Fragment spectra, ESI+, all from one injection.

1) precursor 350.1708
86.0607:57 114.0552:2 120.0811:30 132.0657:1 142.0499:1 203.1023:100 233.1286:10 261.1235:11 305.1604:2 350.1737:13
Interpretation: Ion C17H24N3O5+, likely [M+H]+ of C17H23N3O5; structure open. Likely class: Carboxylic acids and derivatives. Eluted at 1.7 min.
Candidates for C17H23N3O5 [M+H]+, with the chance of each: CC(NC(=O)C1CC(O)CN1C(=O)C(N)Cc1ccccc1)C(=O)O (in silico): 0.20; something else: 0.80
Peaks: 86.0607 = C4H8NO+; 120.0811 = C8H10N+; 203.1023 = C8H15N2O4+; 233.1286 = C13H17N2O2+; 261.1235 = C14H17N2O3+; 350.1737 = precursor

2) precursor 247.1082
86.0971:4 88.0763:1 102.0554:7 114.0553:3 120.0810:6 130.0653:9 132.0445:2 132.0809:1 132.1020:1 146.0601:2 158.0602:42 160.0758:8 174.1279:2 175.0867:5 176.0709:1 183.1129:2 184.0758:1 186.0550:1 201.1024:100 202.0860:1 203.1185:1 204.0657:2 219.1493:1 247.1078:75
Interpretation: Ion C13H15N2O3+, likely [M+H]+ of C13H14N2O3; structure open. Likely class: Carboxylic acids and derivatives. Eluted at 1.8 min.
Peaks: 102.0554 = C4H8NO2+; 120.0810 = C8H10N+; 130.0653 = C9H8N+; 158.0602 = C10H8NO+; 160.0758 = C10H10NO+; 175.0867 = C10H11N2O+; 201.1024 = C12H13N2O+; 247.1078 = precursor

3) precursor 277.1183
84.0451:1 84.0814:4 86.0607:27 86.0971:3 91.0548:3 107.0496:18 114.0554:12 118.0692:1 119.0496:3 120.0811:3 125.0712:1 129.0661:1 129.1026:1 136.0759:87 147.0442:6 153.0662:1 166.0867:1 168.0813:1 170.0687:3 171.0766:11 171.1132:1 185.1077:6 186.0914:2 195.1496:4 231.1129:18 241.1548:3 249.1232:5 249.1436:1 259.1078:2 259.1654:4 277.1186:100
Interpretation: Ion formula C14H17N2O4+; adduct and structure open. Likely class: Carboxylic acids and derivatives. Possibly formed in the source. Eluted at 1.8 min.
Peaks: 84.0814 = C5H10N+; 86.0607 = C4H8NO+; 107.0496 = C7H7O+; 114.0554 = C5H8NO2+; 119.0496 = C8H7O+; 136.0759 = C8H10NO+; 147.0442 = C9H7O2+; 171.0766 = C7H11N2O3+; 185.1077 = C12H13N2+; 231.1129 = C13H15N2O2+; 249.1232 = C13H17N2O3+; 277.1186 = precursor

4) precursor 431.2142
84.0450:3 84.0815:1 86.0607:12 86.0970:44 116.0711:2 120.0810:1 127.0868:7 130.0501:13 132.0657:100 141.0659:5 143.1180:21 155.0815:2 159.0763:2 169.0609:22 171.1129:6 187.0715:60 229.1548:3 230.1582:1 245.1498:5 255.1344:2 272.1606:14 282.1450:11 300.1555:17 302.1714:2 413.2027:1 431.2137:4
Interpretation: Ion C18H31N4O8+, likely [M+H]+ of C18H30N4O8; structure open. Likely class: Carboxylic acids and derivatives. Eluted at 1.8 min.
Peaks: 86.0607 = C4H8NO+; 86.0970 = C5H12N+; 127.0868 = C6H11N2O+; 130.0501 = C5H8NO3+; 132.0657 = C5H10NO3+; 141.0659 = C6H9N2O2+; 143.1180 = C7H15N2O+; 169.0609 = C7H9N2O3+; 171.1129 = C8H15N2O2+; 187.0715 = C7H11N2O4+; 245.1498 = C11H21N2O4+; 272.1606 = C12H22N3O4+; 282.1450 = C13H20N3O4+; 300.1555 = C13H22N3O5+; 431.2137 = precursor

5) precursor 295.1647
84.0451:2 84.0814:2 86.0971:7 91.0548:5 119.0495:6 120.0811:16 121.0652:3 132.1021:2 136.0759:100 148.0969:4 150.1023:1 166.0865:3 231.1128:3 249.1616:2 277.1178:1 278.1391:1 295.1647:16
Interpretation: Neutral formula C15H22N2O4 ([M+H]+); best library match H-Tyr-Leu-OH, SMILES CC(C)CC(NC(=O)C(N)Cc1ccc(O)cc1)C(=O)O. Could also be H-Tyr-Ile-OH (CCC(C)C(NC(=O)C(N)Cc1ccc(O)cc1)C(=O)O). Class: Carboxylic acids and derivatives. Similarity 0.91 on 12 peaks. Eluted at 1.9 min.
Peaks: 84.0451 = C4H6NO+; 84.0814 = C5H10N+; 86.0971 = C5H12N+; 91.0548 = C7H7+; 119.0495 = C8H7O+; 120.0811 = C8H10N+; 121.0652 = C8H9O+; 132.1021 = C6H14NO2+; 136.0759 = C8H10NO+; 166.0865 = C9H12NO2+; 278.1391 = C15H20NO4+; 295.1647 = precursor

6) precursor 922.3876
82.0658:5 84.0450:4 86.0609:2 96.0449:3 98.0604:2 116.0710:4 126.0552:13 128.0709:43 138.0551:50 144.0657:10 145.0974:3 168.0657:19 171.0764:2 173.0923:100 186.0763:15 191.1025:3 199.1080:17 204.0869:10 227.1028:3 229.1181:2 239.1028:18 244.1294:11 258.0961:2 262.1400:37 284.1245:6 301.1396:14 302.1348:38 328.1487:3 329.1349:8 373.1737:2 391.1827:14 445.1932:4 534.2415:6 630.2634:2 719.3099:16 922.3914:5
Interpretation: Tentative: (NAG)(anNAM)-AemA (C37H59N7O20, [M+H]+), CC(=O)NC1C(OC2C3COC(O3)C(NC(C)=O)C2OC(C)C(=O)NC(C)C(=O)NC(CCC(=O)NC(CCCC(N)C(=O)O)C(=O)NC(C)C(=O)O)C(=O)O)OC(CO)C(O)C1O, or a close isomer. Class: Organic acids and derivatives / Carboxylic acids and derivatives. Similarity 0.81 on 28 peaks. Eluted at 1.9 min.
Peaks: 98.0604 = C5H8NO+; 116.0710 = C5H10NO2+; 126.0552 = C6H8NO2+; 128.0709 = C6H10NO2+; 138.0551 = C7H8NO2+; 144.0657 = C6H10NO3+; 145.0974 = C6H13N2O2+; 168.0657 = C8H10NO3+; 173.0923 = C7H13N2O3+; 186.0763 = C8H12NO4+; 191.1025 = C7H15N2O4+; 199.1080 = C9H15N2O3+; 204.0869 = C8H14NO5+; 239.1028 = C11H15N2O4+; 244.1294 = C10H18N3O4+; 262.1400 = C10H20N3O5+; 284.1245 = C12H18N3O5+; 301.1396 = C13H21N2O6+; 302.1348 = C12H20N3O6+; 922.3914 = precursor

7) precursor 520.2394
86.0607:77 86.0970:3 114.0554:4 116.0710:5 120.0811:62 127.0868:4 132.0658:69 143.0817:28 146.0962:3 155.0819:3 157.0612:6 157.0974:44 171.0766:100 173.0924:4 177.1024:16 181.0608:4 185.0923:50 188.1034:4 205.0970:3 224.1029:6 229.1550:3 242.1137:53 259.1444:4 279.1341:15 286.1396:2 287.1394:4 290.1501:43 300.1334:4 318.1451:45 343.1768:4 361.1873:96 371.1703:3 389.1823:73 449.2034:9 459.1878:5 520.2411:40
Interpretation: Ion C24H34N5O8+, likely [M+H]+ of C24H33N5O8; structure open. Likely class: Carboxylic acids and derivatives. Eluted at 1.9 min.
Candidates for C24H33N5O8 [M+H]+, with the chance of each: CC(N)C(=O)N1CC(O)CC1C(=O)NCC(=O)NC(Cc1ccccc1)C(=O)N1CC(O)CC1C(=O)O (in silico): 0.17; something else: 0.83
Peaks: 86.0607 = C4H8NO+; 114.0554 = C5H8NO2+; 116.0710 = C5H10NO2+; 120.0811 = C8H10N+; 127.0868 = C6H11N2O+; 132.0658 = C5H10NO3+; 143.0817 = C6H11N2O2+; 157.0612 = C6H9N2O3+; 157.0974 = C7H13N2O2+; 171.0766 = C7H11N2O3+; 177.1024 = C10H13N2O+; 181.0608 = C8H9N2O3+; 185.0923 = C8H13N2O3+; 224.1029 = C10H14N3O3+; 242.1137 = C10H16N3O4+; 259.1444 = C15H19N2O2+; 279.1341 = C14H19N2O4+; 290.1501 = C15H20N3O3+; 318.1451 = C16H20N3O4+; 389.1823 = C19H25N4O5+; 449.2034 = C21H29N4O7+; 459.1878 = C22H27N4O7+; 520.2411 = precursor

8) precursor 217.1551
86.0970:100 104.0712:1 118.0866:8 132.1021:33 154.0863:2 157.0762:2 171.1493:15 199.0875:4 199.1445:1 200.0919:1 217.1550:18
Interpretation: Ion C10H21N2O3+, likely [M+H]+ of C10H20N2O3; structure open. Likely class: Carboxylic acids and derivatives. Eluted at 1.9 min.
Peaks: 86.0970 = C5H12N+; 118.0866 = C5H12NO2+; 132.1021 = C6H14NO2+; 171.1493 = C9H19N2O+; 217.1550 = precursor

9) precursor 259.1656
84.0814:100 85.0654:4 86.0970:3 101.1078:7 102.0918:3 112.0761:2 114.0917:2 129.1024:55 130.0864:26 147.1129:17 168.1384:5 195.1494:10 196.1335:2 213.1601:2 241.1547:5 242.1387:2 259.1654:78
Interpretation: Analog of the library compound (CCCC=CC(=O)NC(CCCCN)C(=O)O); mass difference +15.9949, +O. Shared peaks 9, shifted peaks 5. Likely C12H22N2O4, observed as [M+H]+. Most simply an extra oxygen (hydroxylated or oxidized form), position undetermined. The link is tentative. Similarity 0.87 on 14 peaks. Eluted at 2.0 min.
Peaks: 84.0814 = C5H10N+; 85.0654 = C5H9O+; 86.0970 = C5H12N+; 101.1078 = C5H13N2+; 102.0918 = C5H12NO+; 112.0761 = C6H10NO+; 114.0917 = C6H12NO+; 129.1024 = C6H13N2O+; 130.0864 = C6H12NO2+; 147.1129 = C6H15N2O2+; 196.1335 = C11H18NO2+; 213.1601 = C11H21N2O2+; 241.1547 = C12H21N2O3+; 242.1387 = C12H20NO4+; 259.1654 = precursor

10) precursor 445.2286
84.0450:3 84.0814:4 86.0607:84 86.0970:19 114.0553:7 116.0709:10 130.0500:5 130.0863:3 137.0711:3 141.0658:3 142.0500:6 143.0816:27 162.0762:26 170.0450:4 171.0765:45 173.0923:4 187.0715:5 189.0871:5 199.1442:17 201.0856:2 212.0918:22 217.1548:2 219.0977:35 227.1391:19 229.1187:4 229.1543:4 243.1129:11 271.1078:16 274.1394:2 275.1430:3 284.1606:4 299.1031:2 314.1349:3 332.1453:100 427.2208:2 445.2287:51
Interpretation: Ion C19H33N4O8+, likely [M+H]+ of C19H32N4O8; structure open. Eluted at 2.0 min.
Peaks: 86.0607 = C4H8NO+; 86.0970 = C5H12N+; 114.0553 = C5H8NO2+; 116.0709 = C5H10NO2+; 130.0500 = C5H8NO3+; 142.0500 = C6H8NO3+; 143.0816 = C6H11N2O2+; 162.0762 = C6H12NO4+; 170.0450 = C7H8NO4+; 171.0765 = C7H11N2O3+; 173.0923 = C7H13N2O3+; 187.0715 = C7H11N2O4+; 189.0871 = C7H13N2O4+; 199.1442 = C10H19N2O2+; 212.0918 = C10H14NO4+; 219.0977 = C8H15N2O5+; 227.1391 = C11H19N2O3+; 243.1129 = C14H15N2O2+; 284.1606 = C13H22N3O4+; 332.1453 = C13H22N3O7+; 445.2287 = precursor

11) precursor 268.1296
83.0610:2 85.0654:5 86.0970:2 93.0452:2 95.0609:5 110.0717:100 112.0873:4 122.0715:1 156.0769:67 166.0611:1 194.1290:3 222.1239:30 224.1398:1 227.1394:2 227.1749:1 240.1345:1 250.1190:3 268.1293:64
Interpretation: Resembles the [M+H]+ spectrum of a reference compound (CCC(=O)NC(Cc1c[nH]cn1)C(=O)O, m/z 212.1030); the precursor differs by +C3H4O. (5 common, 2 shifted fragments) That gives C12H17N3O4 ([M+H]+). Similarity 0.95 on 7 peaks. Eluted at 2.0 min.
Peaks: 83.0610 = C4H7N2+; 93.0452 = C5H5N2+; 95.0609 = C5H7N2+; 110.0717 = C5H8N3+; 112.0873 = C5H10N3+; 156.0769 = C6H10N3O2+; 222.1239 = C11H16N3O2+; 250.1190 = C12H16N3O3+; 268.1293 = precursor

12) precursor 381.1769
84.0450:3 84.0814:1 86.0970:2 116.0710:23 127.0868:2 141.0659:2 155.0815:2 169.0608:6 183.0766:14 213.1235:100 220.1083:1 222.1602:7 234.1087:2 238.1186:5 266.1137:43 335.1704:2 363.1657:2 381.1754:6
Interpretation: Ion C17H25N4O6+, likely [M+H]+ of C17H24N4O6; structure open. Likely class: Polypeptides. Eluted at 2.0 min.
Candidates for C17H24N4O6 [M+H]+, with the chance of each: O=C1CCC(C(=O)NCC(=O)N2CCCC2C(=O)N2CCCC2C(=O)O)N1 (in silico): 0.19; something else: 0.81
Peaks: 116.0710 = C5H10NO2+; 169.0608 = C7H9N2O3+; 183.0766 = C8H11N2O3+; 213.1235 = C10H17N2O3+; 222.1602 = C12H20N3O+; 238.1186 = C11H16N3O3+; 266.1137 = C12H16N3O4+; 381.1754 = precursor

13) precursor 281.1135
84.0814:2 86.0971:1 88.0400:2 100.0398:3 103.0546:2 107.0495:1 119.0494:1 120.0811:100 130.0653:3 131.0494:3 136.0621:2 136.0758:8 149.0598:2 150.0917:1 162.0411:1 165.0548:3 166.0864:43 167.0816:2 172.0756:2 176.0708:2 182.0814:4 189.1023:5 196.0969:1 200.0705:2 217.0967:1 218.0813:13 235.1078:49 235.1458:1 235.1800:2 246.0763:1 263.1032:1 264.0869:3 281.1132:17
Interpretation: Level 3: C13H16N2O5 | [M+H]+ | Asp-Phe or isomer | NC(CC(=O)O)C(=O)NC(Cc1ccccc1)C(=O)O. Class: Organic acids and derivatives > Carboxylic acids and derivatives. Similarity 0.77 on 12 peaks. Eluted at 2.0 min.
Peaks: 88.0400 = C3H6NO2+; 103.0546 = C8H7+; 120.0811 = C8H10N+; 130.0653 = C9H8N+; 131.0494 = C9H7O+; 149.0598 = C9H9O2+; 166.0864 = C9H12NO2+; 172.0756 = C11H10NO+; 200.0705 = C12H10NO2+; 217.0967 = C12H13N2O2+; 235.1078 = C12H15N2O3+; 246.0763 = C13H12NO4+; 281.1132 = precursor

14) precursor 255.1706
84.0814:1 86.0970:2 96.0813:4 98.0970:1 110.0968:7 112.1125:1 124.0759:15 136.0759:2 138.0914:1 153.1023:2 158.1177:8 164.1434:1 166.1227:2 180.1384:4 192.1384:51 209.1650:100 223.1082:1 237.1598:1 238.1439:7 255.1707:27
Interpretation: Ion C13H23N2O3+, likely [M+H]+ of C13H22N2O3; structure open. Likely class: Carboxylic acids and derivatives. Eluted at 2.1 min.
Peaks: 110.0968 = C7H12N+; 124.0759 = C7H10NO+; 158.1177 = C8H16NO2+; 180.1384 = C11H18NO+; 192.1384 = C12H18NO+; 209.1650 = C12H21N2O+; 238.1439 = C13H20NO3+; 255.1707 = precursor

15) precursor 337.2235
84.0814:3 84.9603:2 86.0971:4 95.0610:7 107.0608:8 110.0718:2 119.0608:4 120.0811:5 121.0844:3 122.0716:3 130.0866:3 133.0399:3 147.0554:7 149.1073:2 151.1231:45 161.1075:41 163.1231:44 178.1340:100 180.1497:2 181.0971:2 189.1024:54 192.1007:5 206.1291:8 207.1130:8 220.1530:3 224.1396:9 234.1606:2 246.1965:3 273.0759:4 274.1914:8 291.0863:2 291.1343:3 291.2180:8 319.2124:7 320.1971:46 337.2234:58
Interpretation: Ion C17H29N4O3+, likely [M+H]+ of C17H28N4O3; structure open. Likely class: Carboxylic acids and derivatives. Eluted at 2.1 min.
Peaks: 86.0971 = C5H12N+; 95.0610 = C5H7N2+; 107.0608 = C6H7N2+; 120.0811 = C8H10N+; 147.0554 = C8H7N2O+; 151.1231 = C9H15N2+; 161.1075 = C10H13N2+; 163.1231 = C10H15N2+; 178.1340 = C10H16N3+; 189.1024 = C11H13N2O+; 206.1291 = C11H16N3O+; 207.1130 = C11H15N2O2+; 224.1396 = C11H18N3O2+; 274.1914 = C16H24N3O+; 291.2180 = C16H27N4O+; 319.2124 = C17H27N4O2+; 320.1971 = C17H26N3O3+; 337.2234 = precursor

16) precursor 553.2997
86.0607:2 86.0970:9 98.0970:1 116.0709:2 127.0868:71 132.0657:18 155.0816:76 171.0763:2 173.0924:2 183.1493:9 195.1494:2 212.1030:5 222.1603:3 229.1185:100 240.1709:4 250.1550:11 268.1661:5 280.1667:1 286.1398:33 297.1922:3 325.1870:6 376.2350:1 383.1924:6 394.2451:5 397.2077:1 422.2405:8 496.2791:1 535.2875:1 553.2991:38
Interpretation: Ion C25H41N6O8+, likely [M+H]+ of C25H40N6O8; structure open. Likely class: Polypeptides. Eluted at 2.1 min.
Peaks: 86.0970 = C5H12N+; 127.0868 = C6H11N2O+; 132.0657 = C5H10NO3+; 155.0816 = C7H11N2O2+; 183.1493 = C10H19N2O+; 212.1030 = C9H14N3O3+; 229.1185 = C10H17N2O4+; 250.1550 = C13H20N3O2+; 268.1661 = C13H22N3O3+; 286.1398 = C12H20N3O5+; 383.1924 = C17H27N4O6+; 422.2405 = C20H32N5O5+; 553.2991 = precursor

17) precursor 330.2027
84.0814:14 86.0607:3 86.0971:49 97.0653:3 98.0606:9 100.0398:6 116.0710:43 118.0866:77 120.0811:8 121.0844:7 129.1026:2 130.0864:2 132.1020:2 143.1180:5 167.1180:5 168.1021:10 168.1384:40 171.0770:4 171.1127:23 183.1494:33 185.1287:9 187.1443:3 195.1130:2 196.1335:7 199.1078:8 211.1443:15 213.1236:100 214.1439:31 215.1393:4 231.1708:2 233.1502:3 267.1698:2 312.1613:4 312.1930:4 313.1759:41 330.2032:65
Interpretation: Ion C15H28N3O5+, likely [M+H]+ of C15H27N3O5; structure open. Eluted at 2.1 min.
Peaks: 84.0814 = C5H10N+; 86.0971 = C5H12N+; 98.0606 = C5H8NO+; 100.0398 = C4H6NO2+; 116.0710 = C5H10NO2+; 118.0866 = C5H12NO2+; 120.0811 = C8H10N+; 143.1180 = C7H15N2O+; 167.1180 = C9H15N2O+; 168.1021 = C9H14NO2+; 168.1384 = C10H18NO+; 171.0770 = C7H11N2O3+; 171.1127 = C8H15N2O2+; 183.1494 = C10H19N2O+; 185.1287 = C9H17N2O2+; 196.1335 = C11H18NO2+; 199.1078 = C9H15N2O3+; 211.1443 = C11H19N2O2+; 213.1236 = C10H17N2O3+; 214.1439 = C11H20NO3+; 215.1393 = C10H19N2O3+; 313.1759 = C15H25N2O5+; 330.2032 = precursor

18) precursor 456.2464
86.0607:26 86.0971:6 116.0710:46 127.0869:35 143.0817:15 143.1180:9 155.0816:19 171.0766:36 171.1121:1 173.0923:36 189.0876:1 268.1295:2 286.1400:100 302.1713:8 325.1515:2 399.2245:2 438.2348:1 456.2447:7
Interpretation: Ion C20H34N5O7+, likely [M+H]+ of C20H33N5O7; structure open. Likely class: Carboxylic acids and derivatives. Eluted at 2.1 min.
Peaks: 86.0607 = C4H8NO+; 86.0971 = C5H12N+; 116.0710 = C5H10NO2+; 127.0869 = C6H11N2O+; 143.0817 = C6H11N2O2+; 143.1180 = C7H15N2O+; 155.0816 = C7H11N2O2+; 171.0766 = C7H11N2O3+; 173.0923 = C7H13N2O3+; 286.1400 = C12H20N3O5+; 302.1713 = C13H24N3O5+; 456.2447 = precursor

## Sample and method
Organism: Alteromonas
MS platform: Q Exactive
Preparation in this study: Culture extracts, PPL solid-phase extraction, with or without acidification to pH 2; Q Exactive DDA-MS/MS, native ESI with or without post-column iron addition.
Medium: iron-supplemented medium
Extract: PPL SPE, acidified to pH 2
Genotype: wild type
Data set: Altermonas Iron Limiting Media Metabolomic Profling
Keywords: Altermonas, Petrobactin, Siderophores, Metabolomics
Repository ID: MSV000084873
